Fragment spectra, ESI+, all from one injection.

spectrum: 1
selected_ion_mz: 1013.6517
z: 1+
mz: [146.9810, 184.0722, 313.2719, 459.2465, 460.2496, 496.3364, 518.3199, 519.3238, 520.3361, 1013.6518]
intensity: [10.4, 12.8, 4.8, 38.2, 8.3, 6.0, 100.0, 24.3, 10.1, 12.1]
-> Composition C48H100N2NaO14P2+; not identified further. Confidence 0.99. RT 6.4 min.
Peak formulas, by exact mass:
  146.9810 = C2H5NaO4P+
  1013.6518 = precursor

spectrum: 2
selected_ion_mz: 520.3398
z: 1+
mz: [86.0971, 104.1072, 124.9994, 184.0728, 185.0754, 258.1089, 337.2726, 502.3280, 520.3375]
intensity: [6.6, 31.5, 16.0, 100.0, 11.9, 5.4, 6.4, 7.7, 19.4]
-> Level 3: LPC 18:2 | C26H50NO7P | [M+H]+. RT 6.3 min.
Peak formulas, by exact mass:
  86.0971 = C5H12N+
  104.1072 = C5H14NO+
  124.9994 = C2H6O4P+
  184.0728 = C5H15NO4P+
  258.1089 = C8H21NO6P+
  337.2726 = C21H37O3+ (C5H14NO4P lost)
  502.3280 = C26H49NO6P+ (H2O lost)
  520.3375 = precursor

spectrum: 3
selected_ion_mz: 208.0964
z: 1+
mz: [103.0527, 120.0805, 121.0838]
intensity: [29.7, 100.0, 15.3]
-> N-acetylphenylalanine, C11H13NO3, [M+H]+, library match (level 2). SMILES CC(=O)NC(Cc1ccccc1)C(=O)O. RT 2.8 min.
Peak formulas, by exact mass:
  120.0805 = C8H10N+ phenylalanine immonium

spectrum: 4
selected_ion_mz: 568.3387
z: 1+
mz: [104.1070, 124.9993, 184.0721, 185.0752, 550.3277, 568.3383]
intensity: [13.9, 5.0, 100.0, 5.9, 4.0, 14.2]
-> [M+H]+ of LPC 22:6, C30H50NO7P (rule-based lipid annotation). RT 6.3 min.
Peak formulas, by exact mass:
  104.1070 = C5H14NO+
  124.9993 = C2H6O4P+
  184.0721 = C5H15NO4P+
  550.3277 = C30H49NO6P+ (H2O lost)
  568.3383 = precursor

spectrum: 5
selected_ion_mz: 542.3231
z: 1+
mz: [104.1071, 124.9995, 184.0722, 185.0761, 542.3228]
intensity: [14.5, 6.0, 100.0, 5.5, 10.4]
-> [M+H]+ of LPC 20:5, C28H48NO7P (rule-based lipid annotation). RT 6.0 min.
Peak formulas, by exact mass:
  104.1071 = C5H14NO+
  124.9995 = C2H6O4P+
  184.0722 = C5H15NO4P+
  542.3228 = precursor

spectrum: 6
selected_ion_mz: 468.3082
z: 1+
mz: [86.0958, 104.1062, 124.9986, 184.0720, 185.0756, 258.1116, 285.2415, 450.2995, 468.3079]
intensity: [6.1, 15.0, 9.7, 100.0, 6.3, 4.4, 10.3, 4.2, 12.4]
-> [M+H]+ of LPC 14:0, C22H46NO7P (rule-based lipid annotation). RT 6.0 min.
Peak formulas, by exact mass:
  86.0958 = C5H12N+
  104.1062 = C5H14NO+
  124.9986 = C2H6O4P+
  184.0720 = C5H15NO4P+
  285.2415 = C17H33O3+ (C5H14NO4P lost)
  468.3079 = precursor

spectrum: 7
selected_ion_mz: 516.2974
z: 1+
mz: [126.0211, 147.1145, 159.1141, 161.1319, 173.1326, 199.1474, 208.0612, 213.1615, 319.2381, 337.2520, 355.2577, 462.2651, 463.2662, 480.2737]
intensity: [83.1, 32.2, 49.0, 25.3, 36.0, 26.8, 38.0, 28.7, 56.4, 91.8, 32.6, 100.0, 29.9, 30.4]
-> C26H46NO7S+; most likely C26H45NO7S as [M+H]+. No structure assigned. Confidence 0.95. RT 4.0 min.
Possible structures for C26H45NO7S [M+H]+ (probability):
  30% taurohyocholic acid, CC(CCC(=O)NCCS(=O)(=O)O)C1CCC2C3C(O)C(O)C4CC(O)CCC4(C)C3CCC12C
  5% CC(CCC(=O)NCCS(=O)(=O)O)C1CCC2C3(O)CCC4CC(O)CCC4(C)C3CC(O)C12C
  3% CC(CCC(=O)NCCS(=O)(=O)O)C1CCC2C3CC(O)C4CC(O)CCC4(C)C3CC(O)C12C
  62% something else
Peak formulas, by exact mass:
  126.0211 = C2H8NO3S+
  161.1319 = C12H17+
  173.1326 = C13H17+
  199.1474 = C15H19+
  337.2520 = C24H33O+ (C2H13NO6S lost)
  462.2651 = C26H40NO4S+ (3 H2O lost)
  480.2737 = C26H42NO5S+ (2 H2O lost)

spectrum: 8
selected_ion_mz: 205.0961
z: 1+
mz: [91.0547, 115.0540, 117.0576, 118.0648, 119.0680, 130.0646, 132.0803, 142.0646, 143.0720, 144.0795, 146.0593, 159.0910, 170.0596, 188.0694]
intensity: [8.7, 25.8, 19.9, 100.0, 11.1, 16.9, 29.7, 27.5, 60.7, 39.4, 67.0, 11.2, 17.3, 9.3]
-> [M+H]+, C11H12N2O2, NC(Cc1c[nH]c2ccccc12)C(=O)O, Tryptophan [level 2]. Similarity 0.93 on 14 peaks. RT 0.9 min.
Peak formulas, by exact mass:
  91.0547 = C7H7+ (C4H6N2O2 lost)
  115.0540 = C9H7+ (C2H6N2O2 lost)
  117.0576 = C8H7N+•
  118.0648 = C8H8N+ (*c1c[nH]c2ccccc12)
  130.0646 = C9H8N+ indolylmethyl (quinolinium)
  132.0803 = C9H10N+ (*Cc1c[nH]c2ccccc12)
  142.0646 = C10H8N+ (CH5NO2 lost)
  143.0720 = C10H9N+•
  144.0795 = C10H10N+ (CH3NO2 lost)
  146.0593 = C9H8NO+ (C2H5NO lost)
  159.0910 = C10H11N2+ tryptophan immonium
  170.0596 = C11H8NO+ (H2O + NH3 lost)
  188.0694 = C11H10NO2+ (NH3 lost)

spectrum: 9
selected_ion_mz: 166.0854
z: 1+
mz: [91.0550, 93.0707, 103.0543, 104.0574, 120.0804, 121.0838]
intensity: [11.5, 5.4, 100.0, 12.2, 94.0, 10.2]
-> Putatively Phenylalanine (C9H11NO2, [M+H]+): NC(Cc1ccccc1)C(=O)O. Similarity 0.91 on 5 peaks. RT 0.5 min.
Peak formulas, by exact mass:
  103.0543 = C8H7+ (CH5NO2 lost)
  120.0804 = C8H10N+ phenylalanine immonium

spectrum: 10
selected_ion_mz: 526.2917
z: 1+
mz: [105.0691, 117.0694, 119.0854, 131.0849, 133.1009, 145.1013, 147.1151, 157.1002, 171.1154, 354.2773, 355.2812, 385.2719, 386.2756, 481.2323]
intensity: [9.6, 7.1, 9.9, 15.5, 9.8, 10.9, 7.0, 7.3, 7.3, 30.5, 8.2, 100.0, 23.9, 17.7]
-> Fragments are those of a lysophosphatidylethanolamine. Mass fits LPE 22:6, C27H44NO7P, as [M+H]+. Double-bond position and branching are not determined. RT 6.3 min.
Peak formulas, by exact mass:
  105.0691 = C8H9+
  117.0694 = C9H9+
  119.0854 = C9H11+
  131.0849 = C10H11+
  133.1009 = C10H13+
  145.1013 = C11H13+
  157.1002 = C12H13+
  171.1154 = C13H15+
  385.2719 = C25H37O3+ (C2H8NO4P lost)
  481.2323 = C25H38O7P+ (C2H7N lost)

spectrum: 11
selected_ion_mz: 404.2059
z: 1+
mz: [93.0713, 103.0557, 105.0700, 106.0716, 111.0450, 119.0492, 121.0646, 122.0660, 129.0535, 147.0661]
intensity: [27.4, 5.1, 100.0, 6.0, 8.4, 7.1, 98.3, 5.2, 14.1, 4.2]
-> C22H30NO6+; most likely C22H26O6 as [M+NH4]+. No structure assigned. Confidence 0.94. RT 5.3 min.
Possible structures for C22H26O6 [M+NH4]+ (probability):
  47% Cc1ccc(C2OC3COC(c4ccc(C)cc4)OC3C(C(O)CO)O2)cc1
  9% Cc1ccc(C2OCC(C(O)C(O)C3COC(c4ccc(C)cc4)O3)O2)cc1
  4% Cc1ccccc1C1OC2COC(c3ccccc3C)OC2C(C(O)CO)O1
  3% Cc1ccc(C2OCC(C3OC(c4ccc(C)cc4)OC3C(O)CO)O2)cc1
  37% something else
Peak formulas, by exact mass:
  105.0700 = C8H9+
  119.0492 = C8H7O+
  121.0646 = C8H9O+
  129.0535 = C6H9O3+

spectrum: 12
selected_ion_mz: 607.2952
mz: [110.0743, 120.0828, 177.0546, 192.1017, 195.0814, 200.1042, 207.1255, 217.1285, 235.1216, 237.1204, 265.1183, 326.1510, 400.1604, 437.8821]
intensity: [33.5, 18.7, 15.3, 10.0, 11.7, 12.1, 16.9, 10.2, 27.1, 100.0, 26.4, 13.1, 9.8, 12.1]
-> Unknown. RT 3.4 min.

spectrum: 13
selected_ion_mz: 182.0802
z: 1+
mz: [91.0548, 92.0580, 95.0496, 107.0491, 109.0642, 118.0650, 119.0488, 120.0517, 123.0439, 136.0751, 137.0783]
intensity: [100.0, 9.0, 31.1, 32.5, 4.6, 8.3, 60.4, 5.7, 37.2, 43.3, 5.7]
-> Putatively Tyrosine (C9H11NO3, [M+H]+): NC(Cc1ccc(O)cc1)C(=O)O. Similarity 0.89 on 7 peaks. RT 0.3 min.
Peak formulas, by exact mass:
  91.0548 = C7H7+ benzyl/tropylium
  95.0496 = C6H7O+ (*c1ccc(O)cc1)
  107.0491 = C7H7O+ hydroxybenzyl
  119.0488 = C8H7O+ (CH5NO2 lost)
  123.0439 = C7H7O2+ (C2H5NO lost)
  136.0751 = C8H10NO+ tyrosine immonium

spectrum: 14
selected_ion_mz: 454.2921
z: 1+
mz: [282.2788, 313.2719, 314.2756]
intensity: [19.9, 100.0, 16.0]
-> [M+H]+ of LPE 16:0, C21H44NO7P (rule-based lipid annotation). The spectrum gives chain length, not branching or attachment site. RT 6.4 min.
Peak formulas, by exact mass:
  282.2788 = C18H36NO+ (C3H9O6P lost)
  313.2719 = C19H37O3+ (C2H8NO4P lost)

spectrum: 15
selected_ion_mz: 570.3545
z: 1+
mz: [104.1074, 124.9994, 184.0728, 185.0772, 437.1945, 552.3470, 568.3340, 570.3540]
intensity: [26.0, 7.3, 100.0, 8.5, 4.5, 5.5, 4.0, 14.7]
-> [M+H]+ of LPC 22:5, C30H52NO7P (rule-based lipid annotation). RT 6.5 min.
Peak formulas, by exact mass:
  104.1074 = C5H14NO+
  124.9994 = C2H6O4P+
  184.0728 = C5H15NO4P+
  570.3540 = precursor

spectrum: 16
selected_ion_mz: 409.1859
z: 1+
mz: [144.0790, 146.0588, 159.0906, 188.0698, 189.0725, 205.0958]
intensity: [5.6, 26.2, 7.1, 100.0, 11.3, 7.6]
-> Composition C22H25N4O4+; not identified further. Confidence 0.99. RT 0.9 min.
Possible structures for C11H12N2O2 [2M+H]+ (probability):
  30% Tryptophan, NC(Cc1c[nH]c2ccccc12)C(=O)O
  70% something else
Peak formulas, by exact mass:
  146.0588 = C9H8NO+
  159.0906 = C10H11N2+
  188.0698 = C11H10NO2+
  205.0958 = C11H13N2O2+

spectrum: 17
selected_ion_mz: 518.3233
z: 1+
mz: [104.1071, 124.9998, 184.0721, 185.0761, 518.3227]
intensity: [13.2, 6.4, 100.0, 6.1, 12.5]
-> Lipid: LPC 18:3 (C26H48NO7P, [M+H]+). RT 6.0 min.
Peak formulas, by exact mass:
  104.1071 = C5H14NO+
  124.9998 = C2H6O4P+
  184.0721 = C5H15NO4P+
  518.3227 = precursor

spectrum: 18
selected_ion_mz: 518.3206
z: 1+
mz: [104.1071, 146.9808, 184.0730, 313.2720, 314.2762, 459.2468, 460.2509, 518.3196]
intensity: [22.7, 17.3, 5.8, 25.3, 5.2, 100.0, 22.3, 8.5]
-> [M+Na]+ of C24H50NO7P. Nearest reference: LPC 16:0; the fit is partial. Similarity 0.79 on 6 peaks. RT 6.6 min.
Peak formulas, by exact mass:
  104.1071 = C5H14NO+
  146.9808 = C2H5NaO4P+
  313.2720 = C19H37O3+
  459.2468 = C21H41NaO7P+ (C3H9N lost)
  518.3196 = precursor

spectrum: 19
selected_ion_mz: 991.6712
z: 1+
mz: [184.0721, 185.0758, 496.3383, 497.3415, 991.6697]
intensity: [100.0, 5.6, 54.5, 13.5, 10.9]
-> Composition C48H101N2O14P2+; not identified further. Confidence 0.98. RT 6.4 min.
Peak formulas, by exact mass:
  184.0721 = C5H15NO4P+
  991.6697 = precursor

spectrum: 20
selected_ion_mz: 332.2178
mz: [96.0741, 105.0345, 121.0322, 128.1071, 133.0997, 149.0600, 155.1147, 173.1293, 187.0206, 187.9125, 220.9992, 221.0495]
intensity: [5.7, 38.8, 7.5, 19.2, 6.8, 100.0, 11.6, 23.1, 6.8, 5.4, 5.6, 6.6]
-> Unassigned. RT 2.1 min.

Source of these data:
Organism or sample type: Mus musculus
Acquired on: impact
Extract: methanol-water (1:1)
Material: caecum tissue
Health: colorectal cancer
Method: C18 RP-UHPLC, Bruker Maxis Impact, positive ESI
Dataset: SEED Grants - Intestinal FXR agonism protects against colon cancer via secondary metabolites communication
